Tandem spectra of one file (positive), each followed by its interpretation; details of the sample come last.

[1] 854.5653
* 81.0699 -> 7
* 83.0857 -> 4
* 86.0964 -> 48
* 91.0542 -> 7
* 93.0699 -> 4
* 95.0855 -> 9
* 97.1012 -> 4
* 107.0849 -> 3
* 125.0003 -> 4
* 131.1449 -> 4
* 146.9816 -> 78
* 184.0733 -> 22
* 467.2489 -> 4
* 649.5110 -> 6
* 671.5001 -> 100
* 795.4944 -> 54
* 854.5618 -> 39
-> Ion C48H82NNaO8P+, likely [M+Na]+ of C48H82NO8P; structure open. Likely class: Glycerophospholipids. RT = 546 s.
Fragment ions: m/z 854.5618 C48H82NNaO8P+ (precursor); m/z 795.4944 C45H73NaO8P+ (C3H9N lost); m/z 146.9816 C2H5NaO4P+; m/z 95.0855 C7H11+; m/z 91.0542 C7H7+; m/z 86.0964 C5H12N+; m/z 81.0699 C6H9+

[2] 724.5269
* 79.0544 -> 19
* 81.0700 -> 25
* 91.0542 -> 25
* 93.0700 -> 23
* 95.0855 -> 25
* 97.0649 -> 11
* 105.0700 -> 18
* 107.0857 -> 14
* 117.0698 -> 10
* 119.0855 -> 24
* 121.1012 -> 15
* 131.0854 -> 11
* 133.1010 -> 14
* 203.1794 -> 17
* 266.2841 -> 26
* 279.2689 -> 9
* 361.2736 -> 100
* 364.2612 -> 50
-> Ion C41H75NO7P+, likely [M+H]+ of C41H74NO7P; structure open. Likely class: Glycerophospholipids. RT = 553 s.
Fragment ions: m/z 361.2736 C23H37O3+; m/z 279.2689 C19H35O+; m/z 266.2841 C18H36N+; m/z 203.1794 C15H23+; m/z 133.1010 C10H13+; m/z 131.0854 C10H11+; m/z 121.1012 C9H13+; m/z 119.0855 C9H11+; m/z 117.0698 C9H9+; m/z 107.0857 C8H11+; m/z 105.0700 C8H9+; m/z 97.0649 C6H9O+; m/z 95.0855 C7H11+; m/z 93.0700 C7H9+; m/z 91.0542 C7H7+; m/z 81.0700 C6H9+; m/z 79.0544 C6H7+

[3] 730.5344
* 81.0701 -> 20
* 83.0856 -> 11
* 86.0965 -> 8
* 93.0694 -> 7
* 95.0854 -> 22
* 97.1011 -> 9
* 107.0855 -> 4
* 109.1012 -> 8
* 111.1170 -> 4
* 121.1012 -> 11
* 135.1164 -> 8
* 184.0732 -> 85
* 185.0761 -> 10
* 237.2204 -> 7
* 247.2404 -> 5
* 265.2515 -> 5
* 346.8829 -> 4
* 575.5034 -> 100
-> PC 32:2, C40H76NO8P, [M+H]+; phosphatidylcholine by its class-specific fragments. RT = 560 s.
Fragment ions: m/z 575.5034 C37H67O4+ (C3H10NO4P lost); m/z 265.2515 C18H33O+; m/z 247.2404 C18H31+; m/z 237.2204 C16H29O+; m/z 184.0732 C5H15NO4P+; m/z 135.1164 C10H15+; m/z 121.1012 C9H13+; m/z 111.1170 C8H15+; m/z 109.1012 C8H13+; m/z 107.0855 C8H11+; m/z 97.1011 C7H13+; m/z 95.0854 C7H11+; m/z 93.0694 C7H9+; m/z 86.0965 C5H12N+; m/z 83.0856 C6H11+; m/z 81.0701 C6H9+

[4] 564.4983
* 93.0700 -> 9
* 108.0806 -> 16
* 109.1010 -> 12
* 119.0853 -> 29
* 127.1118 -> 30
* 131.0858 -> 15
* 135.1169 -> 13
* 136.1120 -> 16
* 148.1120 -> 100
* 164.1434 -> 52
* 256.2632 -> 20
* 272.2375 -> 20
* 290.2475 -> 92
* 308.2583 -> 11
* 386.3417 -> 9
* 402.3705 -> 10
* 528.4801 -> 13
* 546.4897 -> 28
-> Ion formula probably C35H66NO4+. RT = 567 s.
Fragment ions: m/z 546.4897 C35H64NO3+ (H2O lost); m/z 528.4801 C35H62NO2+ (2 H2O lost); m/z 308.2583 C19H34NO2+; m/z 290.2475 C19H32NO+; m/z 272.2375 C19H30N+; m/z 256.2632 C16H34NO+; m/z 164.1434 C11H18N+; m/z 148.1120 C10H14N+; m/z 136.1120 C9H14N+; m/z 135.1169 C10H15+; m/z 131.0858 C10H11+; m/z 127.1118 C8H15O+; m/z 119.0853 C9H11+; m/z 109.1010 C8H13+; m/z 108.0806 C7H10N+; m/z 93.0700 C7H9+

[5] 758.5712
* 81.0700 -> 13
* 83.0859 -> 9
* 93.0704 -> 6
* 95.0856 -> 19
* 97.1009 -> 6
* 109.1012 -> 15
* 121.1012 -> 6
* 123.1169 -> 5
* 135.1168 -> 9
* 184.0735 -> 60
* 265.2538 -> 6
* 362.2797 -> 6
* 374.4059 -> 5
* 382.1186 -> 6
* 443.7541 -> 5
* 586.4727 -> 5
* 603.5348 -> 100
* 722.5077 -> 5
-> Ion formula C42H81NO8P+; adduct and structure open. Likely class: Glycerophospholipids. RT = 587 s.
Fragment ions: m/z 603.5348 C39H71O4+ (C3H10NO4P lost); m/z 362.2797 C19H41NO3P+; m/z 265.2538 C18H33O+; m/z 184.0735 C5H15NO4P+; m/z 135.1168 C10H15+; m/z 123.1169 C9H15+; m/z 121.1012 C9H13+; m/z 109.1012 C8H13+; m/z 97.1009 C7H13+; m/z 95.0856 C7H11+; m/z 93.0704 C7H9+; m/z 83.0859 C6H11+; m/z 81.0700 C6H9+

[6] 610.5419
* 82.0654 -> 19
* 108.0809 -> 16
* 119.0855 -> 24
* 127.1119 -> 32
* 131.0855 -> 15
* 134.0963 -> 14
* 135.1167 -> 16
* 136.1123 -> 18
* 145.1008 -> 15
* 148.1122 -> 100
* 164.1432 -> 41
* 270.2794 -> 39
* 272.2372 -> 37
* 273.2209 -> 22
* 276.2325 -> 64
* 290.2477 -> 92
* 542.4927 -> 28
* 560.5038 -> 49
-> Ion formula probably C37H72NO5+. RT = 593 s.
Fragment ions: m/z 560.5038 C36H66NO3+ (CH6O2 lost); m/z 542.4927 C36H64NO2+ (CH8O3 lost); m/z 290.2477 C19H32NO+; m/z 276.2325 C18H30NO+; m/z 273.2209 C19H29O+; m/z 272.2372 C19H30N+; m/z 270.2794 C17H36NO+; m/z 164.1432 C11H18N+; m/z 148.1122 C10H14N+; m/z 145.1008 C11H13+; m/z 136.1123 C9H14N+; m/z 135.1167 C10H15+; m/z 134.0963 C9H12N+; m/z 131.0855 C10H11+; m/z 127.1119 C8H15O+; m/z 119.0855 C9H11+; m/z 108.0809 C7H10N+; m/z 82.0654 C5H8N+

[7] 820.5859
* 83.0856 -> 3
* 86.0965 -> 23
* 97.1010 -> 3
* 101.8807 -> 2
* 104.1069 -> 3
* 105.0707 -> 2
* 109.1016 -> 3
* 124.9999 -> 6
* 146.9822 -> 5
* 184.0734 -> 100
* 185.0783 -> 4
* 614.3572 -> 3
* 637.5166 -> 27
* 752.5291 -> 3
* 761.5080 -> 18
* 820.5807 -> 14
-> Ion C47H83NO8P+, likely [M+H]+ of C47H82NO8P; structure open. Likely class: Glycerophospholipids. RT = 606 s.
Fragment ions: m/z 820.5807 C47H83NO8P+ (precursor); m/z 761.5080 C44H74O8P+ (C3H9N lost); m/z 184.0734 C5H15NO4P+; m/z 124.9999 C2H6O4P+; m/z 86.0965 C5H12N+

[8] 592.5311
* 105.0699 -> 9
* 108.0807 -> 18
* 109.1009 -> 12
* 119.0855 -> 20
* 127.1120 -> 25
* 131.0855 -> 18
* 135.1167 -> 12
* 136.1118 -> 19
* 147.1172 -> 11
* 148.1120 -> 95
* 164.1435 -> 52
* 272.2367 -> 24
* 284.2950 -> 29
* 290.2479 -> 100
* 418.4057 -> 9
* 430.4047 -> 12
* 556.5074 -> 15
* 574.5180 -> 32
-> Ion formula probably C37H70NO4+. RT = 615 s.
Fragment ions: m/z 574.5180 C37H68NO3+ (H2O lost); m/z 556.5074 C37H66NO2+ (2 H2O lost); m/z 430.4047 C29H52NO+ (C8H18O3 lost); m/z 418.4057 C28H52NO+ (C9H18O3 lost); m/z 290.2479 C19H32NO+; m/z 284.2950 C18H38NO+; m/z 272.2367 C19H30N+; m/z 164.1435 C11H18N+; m/z 148.1120 C10H14N+; m/z 147.1172 C11H15+; m/z 136.1118 C9H14N+; m/z 135.1167 C10H15+; m/z 131.0855 C10H11+; m/z 127.1120 C8H15O+; m/z 119.0855 C9H11+; m/z 109.1009 C8H13+; m/z 108.0807 C7H10N+; m/z 105.0699 C8H9+

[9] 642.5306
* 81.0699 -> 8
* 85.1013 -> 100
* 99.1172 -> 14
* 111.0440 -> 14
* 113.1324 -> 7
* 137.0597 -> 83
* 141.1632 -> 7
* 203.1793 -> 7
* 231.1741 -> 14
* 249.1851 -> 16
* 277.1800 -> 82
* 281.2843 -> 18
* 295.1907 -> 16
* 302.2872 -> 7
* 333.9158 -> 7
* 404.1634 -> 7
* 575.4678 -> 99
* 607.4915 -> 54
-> Ion C37H72NO7+, likely [M+NH4]+ of C37H68O7; structure open. RT = 632 s.
Fragment ions: m/z 607.4915 C37H67O6+ (H2O + NH3 lost); m/z 575.4678 C36H63O5+ (CH9NO2 lost); m/z 295.1907 C17H27O4+; m/z 281.2843 C19H37O+; m/z 277.1800 C17H25O3+; m/z 249.1851 C16H25O2+; m/z 231.1741 C16H23O+; m/z 203.1793 C15H23+; m/z 141.1632 C10H21+; m/z 137.0597 C8H9O2+; m/z 113.1324 C8H17+; m/z 111.0440 C6H7O2+; m/z 99.1172 C7H15+; m/z 85.1013 C6H13+; m/z 81.0699 C6H9+

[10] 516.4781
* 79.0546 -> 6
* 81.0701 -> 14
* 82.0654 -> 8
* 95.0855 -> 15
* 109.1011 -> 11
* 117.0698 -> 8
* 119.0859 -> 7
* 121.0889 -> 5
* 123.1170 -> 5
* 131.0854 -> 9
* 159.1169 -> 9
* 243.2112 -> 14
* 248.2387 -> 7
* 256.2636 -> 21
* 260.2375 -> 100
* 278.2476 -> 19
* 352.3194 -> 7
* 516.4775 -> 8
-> Ion formula C34H62NO2+; adduct and structure open. RT = 633 s.
Fragment ions: m/z 516.4775 C34H62NO2+ (precursor); m/z 352.3194 C22H42NO2+ (C12H20 lost); m/z 278.2476 C18H32NO+; m/z 260.2375 C18H30N+; m/z 256.2636 C16H34NO+; m/z 248.2387 C17H30N+; m/z 243.2112 C18H27+; m/z 159.1169 C12H15+; m/z 131.0854 C10H11+; m/z 123.1170 C9H15+; m/z 119.0859 C9H11+; m/z 117.0698 C9H9+; m/z 109.1011 C8H13+; m/z 95.0855 C7H11+; m/z 82.0654 C5H8N+; m/z 81.0701 C6H9+; m/z 79.0546 C6H7+

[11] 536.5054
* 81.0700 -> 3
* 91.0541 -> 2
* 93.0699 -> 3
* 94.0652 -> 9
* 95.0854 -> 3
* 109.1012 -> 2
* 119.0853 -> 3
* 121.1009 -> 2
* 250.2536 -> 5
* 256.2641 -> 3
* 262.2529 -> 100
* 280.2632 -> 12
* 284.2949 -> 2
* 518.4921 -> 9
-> Ion C34H66NO3+, likely [M+H]+ of C34H65NO3; structure open. RT = 659 s.
Fragment ions: m/z 518.4921 C34H64NO2+ (H2O lost); m/z 280.2632 C18H34NO+; m/z 262.2529 C18H32N+; m/z 250.2536 C17H32N+; m/z 94.0652 C6H8N+

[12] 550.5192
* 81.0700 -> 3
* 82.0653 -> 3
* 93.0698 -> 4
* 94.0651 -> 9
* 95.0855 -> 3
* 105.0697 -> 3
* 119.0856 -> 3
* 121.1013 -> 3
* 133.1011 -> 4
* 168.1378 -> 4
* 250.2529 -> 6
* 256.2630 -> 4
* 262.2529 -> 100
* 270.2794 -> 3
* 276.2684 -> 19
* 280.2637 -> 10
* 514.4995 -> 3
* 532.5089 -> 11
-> Ion C35H68NO3+, likely [M+H]+ of C35H67NO3; structure open. RT = 678 s.
Fragment ions: m/z 532.5089 C35H66NO2+ (H2O lost); m/z 280.2637 C18H34NO+; m/z 276.2684 C19H34N+; m/z 262.2529 C18H32N+; m/z 250.2529 C17H32N+; m/z 168.1378 C10H18NO+; m/z 94.0651 C6H8N+; m/z 93.0698 C7H9+

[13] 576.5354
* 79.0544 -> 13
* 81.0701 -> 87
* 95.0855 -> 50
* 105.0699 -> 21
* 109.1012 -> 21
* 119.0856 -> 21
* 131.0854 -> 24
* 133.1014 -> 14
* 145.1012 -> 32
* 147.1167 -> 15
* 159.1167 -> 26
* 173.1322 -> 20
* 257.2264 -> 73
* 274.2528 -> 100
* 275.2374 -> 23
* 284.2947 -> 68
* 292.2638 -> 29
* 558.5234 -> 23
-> Ion C37H70NO3+, likely [M+H]+ of C37H69NO3; structure open. Likely class: Sphingolipids. RT = 700 s.
Fragment ions: m/z 558.5234 C37H68NO2+ (H2O lost); m/z 292.2638 C19H34NO+; m/z 284.2947 C18H38NO+; m/z 275.2374 C19H31O+; m/z 274.2528 C19H32N+; m/z 257.2264 C19H29+; m/z 173.1322 C13H17+; m/z 159.1167 C12H15+; m/z 147.1167 C11H15+; m/z 145.1012 C11H13+; m/z 133.1014 C10H13+; m/z 131.0854 C10H11+; m/z 119.0856 C9H11+; m/z 109.1012 C8H13+; m/z 105.0699 C8H9+; m/z 95.0855 C7H11+; m/z 81.0701 C6H9+; m/z 79.0544 C6H7+

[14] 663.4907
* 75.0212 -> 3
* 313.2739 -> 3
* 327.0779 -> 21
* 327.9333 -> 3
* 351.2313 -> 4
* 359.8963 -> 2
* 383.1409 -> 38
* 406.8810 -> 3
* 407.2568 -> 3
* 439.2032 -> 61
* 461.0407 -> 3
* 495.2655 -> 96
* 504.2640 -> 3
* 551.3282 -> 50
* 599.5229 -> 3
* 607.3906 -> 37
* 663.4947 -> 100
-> Unassigned. RT = 702 s

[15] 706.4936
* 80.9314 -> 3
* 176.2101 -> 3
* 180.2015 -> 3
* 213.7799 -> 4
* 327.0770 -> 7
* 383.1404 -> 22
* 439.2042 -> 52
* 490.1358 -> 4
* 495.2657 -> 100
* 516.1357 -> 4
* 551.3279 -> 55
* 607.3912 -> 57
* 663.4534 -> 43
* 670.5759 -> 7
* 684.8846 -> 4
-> No annotation. RT = 710 s

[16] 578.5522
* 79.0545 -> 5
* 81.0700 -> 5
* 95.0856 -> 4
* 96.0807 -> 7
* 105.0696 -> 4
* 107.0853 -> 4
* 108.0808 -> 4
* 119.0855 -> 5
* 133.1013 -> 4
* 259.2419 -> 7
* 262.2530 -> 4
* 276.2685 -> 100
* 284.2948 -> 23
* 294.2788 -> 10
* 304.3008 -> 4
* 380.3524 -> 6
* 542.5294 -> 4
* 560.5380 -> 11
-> Ion C37H72NO3+, likely [M+H]+ of C37H71NO3; structure open. RT = 746 s.
Fragment ions: m/z 560.5380 C37H70NO2+ (H2O lost); m/z 380.3524 C24H46NO2+ (C13H26O lost); m/z 294.2788 C19H36NO+; m/z 284.2948 C18H38NO+; m/z 276.2685 C19H34N+; m/z 259.2419 C19H31+; m/z 119.0855 C9H11+; m/z 107.0853 C8H11+; m/z 96.0807 C6H10N+; m/z 81.0700 C6H9+; m/z 79.0545 C6H7+

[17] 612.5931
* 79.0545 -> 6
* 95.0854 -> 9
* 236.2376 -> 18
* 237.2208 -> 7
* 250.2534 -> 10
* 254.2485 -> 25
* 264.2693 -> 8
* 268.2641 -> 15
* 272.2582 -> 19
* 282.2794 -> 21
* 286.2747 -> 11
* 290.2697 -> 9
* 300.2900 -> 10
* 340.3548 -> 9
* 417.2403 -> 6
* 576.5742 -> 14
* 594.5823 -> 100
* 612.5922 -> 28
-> Ion C38H78NO4+, likely [M+H]+ of C38H77NO4; structure open. Likely class: Sphingolipids. RT = 820 s.
Fragment ions: m/z 612.5922 C38H78NO4+ (precursor); m/z 594.5823 C38H76NO3+ (H2O lost); m/z 576.5742 C38H74NO2+ (2 H2O lost); m/z 300.2900 C18H38NO2+; m/z 290.2697 C16H36NO3+; m/z 286.2747 C17H36NO2+; m/z 282.2794 C18H36NO+; m/z 272.2582 C16H34NO2+; m/z 268.2641 C17H34NO+; m/z 264.2693 C18H34N+; m/z 254.2485 C16H32NO+; m/z 250.2534 C17H32N+; m/z 237.2208 C16H29O+; m/z 236.2376 C16H30N+; m/z 95.0854 C7H11+; m/z 79.0545 C6H7+

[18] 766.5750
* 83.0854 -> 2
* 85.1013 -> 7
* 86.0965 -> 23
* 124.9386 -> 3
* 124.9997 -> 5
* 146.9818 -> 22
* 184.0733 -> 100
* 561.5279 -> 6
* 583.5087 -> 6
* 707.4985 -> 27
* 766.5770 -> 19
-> Ion formula C44H81NO7P+; adduct and structure open. Likely class: Glycerophospholipids. RT = 823 s.
Fragment ions: m/z 766.5770 C44H81NO7P+ (precursor); m/z 707.4985 C41H72O7P+ (C3H9N lost); m/z 583.5087 C39H67O3+ (C5H14NO4P lost); m/z 184.0733 C5H15NO4P+; m/z 124.9997 C2H6O4P+; m/z 86.0965 C5H12N+; m/z 85.1013 C6H13+

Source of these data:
Organism: Tunicata
Acquired on: 6545 Q-TOF LC/MS
Preparation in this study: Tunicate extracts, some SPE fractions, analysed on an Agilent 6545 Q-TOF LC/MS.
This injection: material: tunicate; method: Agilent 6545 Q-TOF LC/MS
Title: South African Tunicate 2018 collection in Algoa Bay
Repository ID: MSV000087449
